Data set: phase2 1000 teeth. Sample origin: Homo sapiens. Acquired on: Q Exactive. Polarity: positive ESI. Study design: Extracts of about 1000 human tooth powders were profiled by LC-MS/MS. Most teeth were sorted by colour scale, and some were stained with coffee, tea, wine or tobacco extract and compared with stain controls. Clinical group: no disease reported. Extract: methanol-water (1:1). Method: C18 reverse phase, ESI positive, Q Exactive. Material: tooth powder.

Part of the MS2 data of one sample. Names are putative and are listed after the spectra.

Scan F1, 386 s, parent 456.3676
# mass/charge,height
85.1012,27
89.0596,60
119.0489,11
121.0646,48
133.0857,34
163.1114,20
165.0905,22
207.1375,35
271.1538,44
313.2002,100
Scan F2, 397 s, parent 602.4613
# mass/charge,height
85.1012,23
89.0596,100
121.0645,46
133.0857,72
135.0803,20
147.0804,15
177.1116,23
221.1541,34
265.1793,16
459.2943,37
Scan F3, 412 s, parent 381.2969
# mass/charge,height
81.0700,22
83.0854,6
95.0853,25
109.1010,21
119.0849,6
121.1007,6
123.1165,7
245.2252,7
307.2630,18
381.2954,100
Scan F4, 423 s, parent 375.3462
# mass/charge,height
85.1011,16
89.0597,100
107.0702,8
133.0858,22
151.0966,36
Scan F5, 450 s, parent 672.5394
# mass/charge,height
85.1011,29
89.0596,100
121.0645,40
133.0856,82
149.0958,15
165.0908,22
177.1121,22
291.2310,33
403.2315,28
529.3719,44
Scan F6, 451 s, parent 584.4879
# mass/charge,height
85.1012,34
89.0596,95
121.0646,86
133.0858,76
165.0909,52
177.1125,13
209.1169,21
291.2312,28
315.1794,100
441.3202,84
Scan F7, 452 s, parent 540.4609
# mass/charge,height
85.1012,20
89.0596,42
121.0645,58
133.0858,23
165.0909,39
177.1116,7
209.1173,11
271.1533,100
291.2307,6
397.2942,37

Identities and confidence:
F1 (456.3676): Likely formula C26H46O5 ([M+NH4]+, ion C26H50NO5+).
Assigned peaks: 85.1012 C6H13+ | 119.0489 C8H7O+ | 121.0646 C8H9O+ | 163.1114 C11H15O+ | 165.0905 C10H13O2+ | 207.1375 C13H19O2+ | 271.1538 C14H23O5+ | 313.2002 C17H29O5+
F2 (602.4613): Likely formula C33H60O8 ([M+NH4]+, ion C33H64NO8+). Likely class: Benzene and substituted derivatives.
Assigned peaks: 85.1012 C6H13+ | 121.0645 C8H9O+ | 135.0803 C9H11O+ | 147.0804 C10H11O+ | 221.1541 C14H21O2+ | 265.1793 C16H25O3+ | 459.2943 C24H43O8+
F3 (381.2969): Ion formula probably C21H42NaO4+.
Assigned peaks: 81.0700 C6H9+ | 83.0854 C6H11+ | 95.0853 C7H11+ | 109.1010 C8H13+ | 119.0849 C9H11+ | 121.1007 C9H13+ | 123.1165 C9H15+ | 245.2252 C18H29+ | 307.2630 C20H35O2+ (CH7NaO2 lost) | 381.2954 precursor
F4 (375.3462): Ion formula C22H47O4+; adduct and structure open. Likely class: Organooxygen compounds.
Assigned peaks: 85.1011 C6H13+ | 107.0702 C4H11O3+ | 151.0966 C6H15O4+
F5 (672.5394): Ion formula C38H74NO8+; adduct and structure open.
Assigned peaks: 85.1011 C6H13+ | 121.0645 C8H9O+ | 149.0958 C10H13O+ | 165.0908 C10H13O2+ | 291.2310 C19H31O2+ | 403.2315 C20H35O8+ | 529.3719 C29H53O8+
F6 (584.4879): Likely formula C34H62O6 ([M+NH4]+, ion C34H66NO6+).
Assigned peaks: 85.1012 C6H13+ | 121.0646 C8H9O+ | 165.0909 C10H13O2+ | 209.1169 C12H17O3+ | 291.2312 C19H31O2+ | 315.1794 C16H27O6+ | 441.3202 C25H45O6+
F7 (540.4609): Likely formula C32H58O5 ([M+NH4]+, ion C32H62NO5+).
Assigned peaks: 85.1012 C6H13+ | 121.0645 C8H9O+ | 165.0909 C10H13O2+ | 209.1173 C12H17O3+ | 271.1533 C14H23O5+ | 291.2307 C19H31O2+ | 397.2942 C23H41O5+
